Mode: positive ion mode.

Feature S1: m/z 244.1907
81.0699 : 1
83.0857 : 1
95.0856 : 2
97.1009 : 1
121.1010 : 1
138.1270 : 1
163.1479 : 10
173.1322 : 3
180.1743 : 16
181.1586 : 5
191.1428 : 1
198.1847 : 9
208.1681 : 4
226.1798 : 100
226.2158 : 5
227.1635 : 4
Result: Likely formula C13H25NO3 ([M+H]+, ion C13H26NO3+). RT 6.4 min.
Chance of each structure for C13H25NO3 [M+H]+: 0.08 13-amino-13-oxotridecanoic acid, NC(=O)CCCCCCCCCCCC(=O)O (in silico); 0.05 N-Undecanoylglycine, CCCCCCCCCCC(=O)NCC(=O)O; 0.04 NCCCC(=O)CCCCCCCCC(=O)O (in silico); 0.83 other
Peak assignments: 226.1798 C13H24NO2+ (loss of H2O); 208.1681 C13H22NO+ (loss of 2 H2O); 198.1847 C12H24NO+ (loss of CH2O2); 181.1586 C12H21O+ (loss of CH5NO2); 180.1743 C12H22N+ (loss of CH2O2 + H2O); 163.1479 C12H19+ (loss of CH7NO3)

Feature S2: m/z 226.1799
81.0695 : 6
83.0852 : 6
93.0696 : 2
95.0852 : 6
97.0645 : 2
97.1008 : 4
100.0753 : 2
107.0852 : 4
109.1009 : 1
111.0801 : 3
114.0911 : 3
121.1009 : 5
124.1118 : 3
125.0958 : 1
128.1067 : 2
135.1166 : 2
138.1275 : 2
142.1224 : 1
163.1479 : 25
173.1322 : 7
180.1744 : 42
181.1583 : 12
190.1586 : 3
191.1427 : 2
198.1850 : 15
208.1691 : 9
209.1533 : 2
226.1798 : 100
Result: Composition C13H24NO2+; not identified further. RT 6.4 min.
Peak assignments: 226.1798 precursor; 209.1533 C13H21O2+ (loss of NH3); 208.1691 C13H22NO+ (loss of H2O); 198.1850 C12H24NO+ (loss of CO); 191.1427 C13H19O+ (loss of H2O + NH3); 190.1586 C13H20N+ (loss of 2 H2O); 181.1583 C12H21O+ (loss of CH3NO); 180.1744 C12H22N+ (loss of CH2O2); 173.1322 C13H17+ (loss of 2 H2O + NH3); 163.1479 C12H19+ (loss of CH5NO2); 138.1275 C9H16N+ (loss of C4H8O2); 128.1067 C7H14NO+ (loss of C6H10O); 124.1118 C8H14N+; 121.1009 C9H13+; 114.0911 C6H12NO+; 111.0801 C7H11O+; 107.0852 C8H11+; 100.0753 C5H10NO+; 97.1008 C7H13+; 97.0645 C6H9O+; 95.0852 C7H11+; 83.0852 C6H11+; 81.0695 C6H9+

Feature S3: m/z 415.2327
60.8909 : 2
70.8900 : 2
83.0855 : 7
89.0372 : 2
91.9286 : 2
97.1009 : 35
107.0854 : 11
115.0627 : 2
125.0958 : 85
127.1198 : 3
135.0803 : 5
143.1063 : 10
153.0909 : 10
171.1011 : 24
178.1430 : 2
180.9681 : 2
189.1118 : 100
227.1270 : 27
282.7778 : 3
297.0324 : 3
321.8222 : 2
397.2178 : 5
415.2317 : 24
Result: Composition C21H35O8+; not identified further. RT 6.9 min.
Peak assignments: 415.2317 precursor; 227.1270 C12H19O4+; 189.1118 C9H17O4+; 171.1011 C9H15O3+; 153.0909 C9H13O2+; 143.1063 C8H15O2+; 135.0803 C9H11O+; 125.0958 C8H13O+; 107.0854 C8H11+; 97.1009 C7H13+; 83.0855 C6H11+

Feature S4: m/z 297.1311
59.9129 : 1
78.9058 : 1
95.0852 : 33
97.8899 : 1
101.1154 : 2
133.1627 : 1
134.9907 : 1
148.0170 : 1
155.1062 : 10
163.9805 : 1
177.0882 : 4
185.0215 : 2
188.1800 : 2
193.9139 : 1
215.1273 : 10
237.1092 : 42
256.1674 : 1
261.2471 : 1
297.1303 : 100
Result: Likely formula C13H22O6 ([M+Na]+, ion C13H22NaO6+). Class: Carboxylic acids and derivatives. RT 7.0 min.
Chance of each structure for C13H22O6 [M+Na]+: 0.04 4,7-diacetyloxyheptyl acetate, CC(=O)OCCCC(CCCOC(C)=O)OC(C)=O; 0.04 2,2-bis(acetyloxymethyl)pentyl acetate, CCCC(COC(C)=O)(COC(C)=O)COC(C)=O; 0.04 (3,5-diacetyloxy-2,4-dimethylpentyl) acetate, CC(=O)OCC(C)C(OC(C)=O)C(C)COC(C)=O; 0.03 CCCCC(OC(C)=O)C(COC(C)=O)OC(C)=O (in silico); 0.85 other
Peak assignments: 297.1303 precursor; 237.1092 C11H18NaO4+ (loss of C2H4O2); 215.1273 C11H19O4+ (loss of C2H3NaO2); 177.0882 C9H14NaO2+; 155.1062 C9H15O2+; 95.0852 C7H11+

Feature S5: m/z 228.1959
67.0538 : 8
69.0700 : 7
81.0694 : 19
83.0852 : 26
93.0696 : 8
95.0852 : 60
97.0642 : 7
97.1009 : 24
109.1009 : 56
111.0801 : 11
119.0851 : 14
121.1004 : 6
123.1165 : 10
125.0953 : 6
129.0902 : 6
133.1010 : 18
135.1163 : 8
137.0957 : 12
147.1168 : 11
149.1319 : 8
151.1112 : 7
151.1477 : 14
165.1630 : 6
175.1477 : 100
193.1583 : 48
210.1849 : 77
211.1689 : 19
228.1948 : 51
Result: Composition C13H26NO2+; not identified further. Class: Fatty Acyls. RT 7.1 min.
Peak assignments: 228.1948 precursor; 211.1689 C13H23O2+ (loss of NH3); 210.1849 C13H24NO+ (loss of H2O); 193.1583 C13H21O+ (loss of H2O + NH3); 175.1477 C13H19+ (loss of 2 H2O + NH3); 165.1630 C12H21+ (loss of CH5NO2); 151.1477 C11H19+ (loss of C2H7NO2); 151.1112 C10H15O+ (loss of C3H11NO); 149.1319 C11H17+ (loss of C2H9NO2); 147.1168 C11H15+ (loss of C2H11NO2); 135.1163 C10H15+ (loss of C3H11NO2); 133.1010 C10H13+ (loss of C3H13NO2); 129.0902 C7H13O2+ (loss of C6H13N); 125.0953 C8H13O+; 123.1165 C9H15+; 121.1004 C9H13+; 119.0851 C9H11+; 111.0801 C7H11O+; 109.1009 C8H13+; 97.1009 C7H13+; 97.0642 C6H9O+; 95.0852 C7H11+; 93.0696 C7H9+; 83.0852 C6H11+; 81.0694 C6H9+; 69.0700 C5H9+; 67.0538 C5H7+

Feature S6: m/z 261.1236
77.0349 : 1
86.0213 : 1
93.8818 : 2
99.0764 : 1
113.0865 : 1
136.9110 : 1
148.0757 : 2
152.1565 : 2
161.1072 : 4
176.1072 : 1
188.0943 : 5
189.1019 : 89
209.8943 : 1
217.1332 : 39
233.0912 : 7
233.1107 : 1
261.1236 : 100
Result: Likely formula C14H16N2O3 ([M+H]+, ion C14H17N2O3+). Class: Azoles. RT 7.5 min.
Peak assignments: 261.1236 precursor; 233.0912 C12H13N2O3+ (loss of C2H4); 217.1332 C13H17N2O+ (loss of CO2); 189.1019 C11H13N2O+ (loss of C3H4O2); 161.1072 C10H13N2+

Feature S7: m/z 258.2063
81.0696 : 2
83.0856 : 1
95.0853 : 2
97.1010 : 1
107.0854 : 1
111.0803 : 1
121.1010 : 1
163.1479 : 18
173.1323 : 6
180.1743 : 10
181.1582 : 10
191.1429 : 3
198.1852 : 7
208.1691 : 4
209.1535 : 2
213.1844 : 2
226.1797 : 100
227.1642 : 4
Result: Likely formula C14H27NO3 ([M+H]+, ion C14H28NO3+). Class: Fatty Acyls. RT 8.0 min.
Chance of each structure for C14H27NO3 [M+H]+: 0.09 COC(=O)CCCCCCCCCCCC(N)=O (in silico); 0.03 14-amino-14-oxotetradecanoic acid, NC(=O)CCCCCCCCCCCCC(=O)O (in silico); 0.88 other
Peak assignments: 227.1642 C13H23O3+ (loss of CH5N); 226.1797 C13H24NO2+ (loss of CH4O); 198.1852 C12H24NO+ (loss of C2H4O2); 181.1582 C12H21O+ (loss of C2H7NO2); 180.1743 C12H22N+ (loss of C2H6O3); 173.1323 C13H17+ (loss of CH11NO3); 163.1479 C12H19+ (loss of C2H9NO3)

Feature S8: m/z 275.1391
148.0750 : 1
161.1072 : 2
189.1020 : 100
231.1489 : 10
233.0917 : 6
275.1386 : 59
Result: Composition C15H19N2O3+; not identified further. RT 8.2 min.
Peak assignments: 275.1386 precursor; 233.0917 C12H13N2O3+ (loss of C3H6); 231.1489 C14H19N2O+ (loss of CO2); 189.1020 C11H13N2O+ (loss of C4H6O2)

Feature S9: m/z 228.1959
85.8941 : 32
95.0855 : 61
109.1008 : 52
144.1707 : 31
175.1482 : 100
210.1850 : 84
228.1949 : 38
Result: Likely formula C13H25NO2 ([M+H]+, ion C13H26NO2+). RT 8.3 min.
Chance of each structure for C13H25NO2 [M+H]+: 0.12 13-aminotridec-8-enoic acid, NCCCCC=CCCCCCCC(=O)O; 0.88 other
Peak assignments: 228.1949 precursor; 210.1850 C13H24NO+ (loss of H2O); 175.1482 C13H19+ (loss of 2 H2O + NH3); 109.1008 C8H13+; 95.0855 C7H11+

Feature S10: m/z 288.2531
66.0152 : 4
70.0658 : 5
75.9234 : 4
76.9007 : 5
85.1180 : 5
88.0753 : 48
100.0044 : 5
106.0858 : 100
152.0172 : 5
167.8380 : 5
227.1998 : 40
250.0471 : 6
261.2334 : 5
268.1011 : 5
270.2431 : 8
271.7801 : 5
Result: [M+H]+, C16H33NO3, CCCCCCCCCCCC(=O)N(CCO)CCO, Lauryl diethanolamide [level 2] Chain, branch and double-bond positions are not determined. Class: Lipids and lipid-like molecules > Fatty Acyls. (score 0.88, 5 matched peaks). RT 8.6 min.
Peak assignments: 270.2431 C16H32NO2+ (loss of H2O); 227.1998 C14H27O2+ (loss of C2H7NO); 106.0858 C4H12NO2+; 88.0753 C4H10NO+; 70.0658 C4H8N+

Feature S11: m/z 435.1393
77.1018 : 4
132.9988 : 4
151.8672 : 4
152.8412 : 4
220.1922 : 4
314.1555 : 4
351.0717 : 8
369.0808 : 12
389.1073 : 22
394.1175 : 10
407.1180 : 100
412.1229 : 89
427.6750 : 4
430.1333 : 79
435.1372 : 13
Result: No annotation. RT 8.8 min.

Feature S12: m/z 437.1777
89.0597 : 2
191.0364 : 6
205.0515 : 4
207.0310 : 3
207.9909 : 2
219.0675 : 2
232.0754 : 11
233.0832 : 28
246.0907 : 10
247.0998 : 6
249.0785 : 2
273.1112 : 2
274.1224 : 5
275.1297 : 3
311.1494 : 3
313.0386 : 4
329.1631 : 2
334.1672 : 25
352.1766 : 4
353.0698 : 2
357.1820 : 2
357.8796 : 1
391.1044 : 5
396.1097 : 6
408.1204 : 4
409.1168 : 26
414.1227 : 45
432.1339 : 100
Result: Unknown. RT 9.0 min.

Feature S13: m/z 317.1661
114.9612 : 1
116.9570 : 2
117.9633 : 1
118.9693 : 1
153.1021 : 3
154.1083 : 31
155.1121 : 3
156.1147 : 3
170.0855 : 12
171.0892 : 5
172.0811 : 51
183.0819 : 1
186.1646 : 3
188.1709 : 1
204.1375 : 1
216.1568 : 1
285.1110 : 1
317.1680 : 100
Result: No confident match or formula. RT 9.3 min.

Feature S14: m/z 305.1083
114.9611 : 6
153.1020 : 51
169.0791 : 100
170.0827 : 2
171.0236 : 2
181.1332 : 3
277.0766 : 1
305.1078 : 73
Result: C12H21N2O3PS, seen as [M+H]+; assigned to diazinon, CCOP(=S)(OCC)Oc1cc(C)nc(C(C)C)n1. Class: Carboxylic acids and derivatives. RT 9.3 min.
Chance of each structure for C12H21N2O3PS [M+H]+: 0.93 diazinon, CCOP(=S)(OCC)Oc1cc(C)nc(C(C)C)n1; 0.07 other
Peak assignments: 305.1078 precursor; 169.0791 C8H13N2S+; 114.9611 H4O3PS+

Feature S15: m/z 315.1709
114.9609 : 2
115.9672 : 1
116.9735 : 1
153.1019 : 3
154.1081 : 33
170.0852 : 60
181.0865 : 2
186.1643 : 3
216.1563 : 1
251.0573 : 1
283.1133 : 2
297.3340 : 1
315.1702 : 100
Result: No annotation. RT 9.5 min.

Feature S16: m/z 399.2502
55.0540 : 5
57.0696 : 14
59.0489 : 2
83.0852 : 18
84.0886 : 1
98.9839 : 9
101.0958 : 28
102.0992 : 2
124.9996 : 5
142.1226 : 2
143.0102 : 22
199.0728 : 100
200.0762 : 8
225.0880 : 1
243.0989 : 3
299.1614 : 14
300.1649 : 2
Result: C18H39O7P, seen as [M+H]+. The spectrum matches Tri(butoxyethyl)phosphate, C(COCCCC)OP(=O)(OCCOCCCC)OCCOCCCC (MSI level 2). Compound class: Organic acids and derivatives / Organic phosphoric acids and derivatives. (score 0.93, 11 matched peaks). RT 9.6 min.
Peak assignments: 299.1614 C12H28O6P+; 243.0989 C8H20O6P+; 225.0880 C8H18O5P+; 199.0728 C6H16O5P+; 143.0102 C2H8O5P+; 124.9996 C2H6O4P+; 101.0958 C6H13O+; 98.9839 H4O4P+; 83.0852 C6H11+; 59.0489 C3H7O+; 57.0696 C4H9+

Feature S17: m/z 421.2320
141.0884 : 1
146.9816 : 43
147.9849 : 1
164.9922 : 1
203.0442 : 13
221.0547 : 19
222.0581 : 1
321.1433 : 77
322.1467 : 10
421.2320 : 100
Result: Likely formula C18H39O7P ([M+Na]+, ion C18H39NaO7P+). Class: Organic phosphoric acids and derivatives. RT 9.6 min.
Chance of each structure for C18H39O7P [M+Na]+: 0.17 Tri(butoxyethyl)phosphate, CCCCOCCOP(=O)(OCCOCCCC)OCCOCCCC; 0.83 other
Peak assignments: 421.2320 precursor; 321.1433 C12H27NaO6P+; 221.0547 C6H15NaO5P+; 203.0442 C6H13NaO4P+; 146.9816 C2H5NaO4P+

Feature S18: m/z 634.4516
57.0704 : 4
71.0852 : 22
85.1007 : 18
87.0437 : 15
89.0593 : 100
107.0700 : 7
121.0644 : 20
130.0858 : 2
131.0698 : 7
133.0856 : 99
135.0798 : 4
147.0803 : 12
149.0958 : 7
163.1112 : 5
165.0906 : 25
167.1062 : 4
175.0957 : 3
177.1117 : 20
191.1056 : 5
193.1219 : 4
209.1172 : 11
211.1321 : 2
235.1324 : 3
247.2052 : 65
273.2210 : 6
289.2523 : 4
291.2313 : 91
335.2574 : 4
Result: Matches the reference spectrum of Nonoxynol-9. Formula C33H60O10, ion [M+NH4]+, structure CCCCCCCCCc1ccc(OCCOCCOCCOCCOCCOCCOCCOCCOCCO)cc1. No standard was run, so an isomer is possible. Belongs to Phenol ethers. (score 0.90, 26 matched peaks). RT 9.9 min.
Peak assignments: 335.2574 C21H35O3+ (*CCOCCOCCOc1ccc(CCCCCCCCC)cc1); 291.2313 C19H31O2+ (*CCOCCOc1ccc(CCCCCCCCC)cc1); 273.2210 C19H29O+; 247.2052 C17H27O+ (*CCOc1ccc(CCCCCCCCC)cc1); 211.1321 C12H19O3+; 209.1172 C12H17O3+; 193.1219 C12H17O2+; 191.1056 C12H15O2+; 177.1117 C8H17O4+ (*CCOCCOCCOCCO); 175.0957 C8H15O4+; 165.0906 C10H13O2+; 163.1112 C11H15O+; 149.0958 C10H13O+; 147.0803 C10H11O+; 135.0798 C9H11O+; 133.0856 C6H13O3+ (*CCOCCOCCO); 131.0698 C6H11O3+; 121.0644 C8H9O+; 107.0700 C4H11O3+ (*OCCOCCO); 89.0593 C4H9O2+ (*CCOCCO); 87.0437 C4H7O2+; 85.1007 C6H13+ (*CCCCCC); 71.0852 C5H11+ (*CCCCC); 57.0704 C4H9+ (*CCCC)

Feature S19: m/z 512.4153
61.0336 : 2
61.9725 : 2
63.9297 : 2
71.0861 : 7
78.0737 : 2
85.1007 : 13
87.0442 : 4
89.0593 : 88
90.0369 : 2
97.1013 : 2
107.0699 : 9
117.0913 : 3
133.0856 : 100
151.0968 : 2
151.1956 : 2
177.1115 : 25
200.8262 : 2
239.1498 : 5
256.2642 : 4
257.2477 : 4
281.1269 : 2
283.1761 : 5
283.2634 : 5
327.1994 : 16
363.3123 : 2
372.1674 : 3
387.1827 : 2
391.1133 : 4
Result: Likely formula C26H54O8 ([M+NH4]+, ion C26H58NO8+). Class: Organooxygen compounds. RT 10.2 min.
Chance of each structure for C26H54O8 [M+NH4]+: 0.30 Dodecylheptaglycol, CCCCCCCCCCCCOCCOCCOCCOCCOCCOCCOCCO; 0.05 CCCCCCCCCCC(C)OCCOCCOCCOCCOCCOCCOCCO (in silico); 0.65 other
Peak assignments: 327.1994 C14H31O8+; 283.1761 C12H27O7+; 256.2642 C16H34NO+; 239.1498 C10H23O6+; 177.1115 C8H17O4+; 133.0856 C6H13O3+; 107.0699 C4H11O3+; 89.0593 C4H9O2+; 85.1007 C6H13+; 71.0861 C5H11+

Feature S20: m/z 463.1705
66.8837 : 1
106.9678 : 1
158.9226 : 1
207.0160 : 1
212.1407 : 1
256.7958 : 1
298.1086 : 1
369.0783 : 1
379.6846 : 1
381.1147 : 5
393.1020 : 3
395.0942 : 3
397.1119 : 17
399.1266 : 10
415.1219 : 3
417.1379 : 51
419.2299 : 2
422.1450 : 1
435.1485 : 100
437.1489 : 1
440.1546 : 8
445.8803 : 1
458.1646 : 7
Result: Unassigned. RT 10.2 min.

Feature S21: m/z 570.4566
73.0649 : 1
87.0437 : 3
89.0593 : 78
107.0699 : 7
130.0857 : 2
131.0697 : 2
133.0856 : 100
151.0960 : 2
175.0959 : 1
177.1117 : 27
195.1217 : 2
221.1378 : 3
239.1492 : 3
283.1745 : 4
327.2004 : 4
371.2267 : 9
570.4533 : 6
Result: Likely formula C29H60O9 ([M+NH4]+, ion C29H64NO9+). Class: Organooxygen compounds. RT 10.3 min.
Chance of each structure for C29H60O9 [M+NH4]+: 0.26 CCCCCCCCCCCC(C)OCCOCCOCCOCCOCCOCCOCCOCCO; 0.14 CCCCCCCCCCCCCOCCOCCOCCOCCOCCOCCOCCOCCO; 0.04 CCCCCCCCCCC(CC)OCCOCCOCCOCCOCCOCCOCCOCCO (in silico); 0.03 CCCCCCC(CCCCCC)OCCOCCOCCOCCOCCOCCOCCOCCO (in silico); 0.53 other
Peak assignments: 570.4533 precursor; 371.2267 C16H35O9+; 327.2004 C14H31O8+; 177.1117 C8H17O4+; 133.0856 C6H13O3+; 107.0699 C4H11O3+; 89.0593 C4H9O2+

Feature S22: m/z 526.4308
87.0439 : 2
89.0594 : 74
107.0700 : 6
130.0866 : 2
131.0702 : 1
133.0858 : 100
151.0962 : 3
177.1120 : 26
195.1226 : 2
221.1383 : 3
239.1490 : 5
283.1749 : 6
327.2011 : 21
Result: Likely formula C27H56O8 ([M+NH4]+, ion C27H60NO8+). Class: Organooxygen compounds. RT 10.4 min.
Chance of each structure for C27H56O8 [M+NH4]+: 0.19 CCCCCCCCCCCCCOCCOCCOCCOCCOCCOCCOCCO; 0.10 CCCCCCCCCCCC(C)OCCOCCOCCOCCOCCOCCOCCO (in silico); 0.71 other
Peak assignments: 327.2011 C14H31O8+; 283.1749 C12H27O7+; 239.1490 C10H23O6+; 107.0700 C4H11O3+

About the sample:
Instrument: LTQ Orbitrap Elite
Run type: blank
Title: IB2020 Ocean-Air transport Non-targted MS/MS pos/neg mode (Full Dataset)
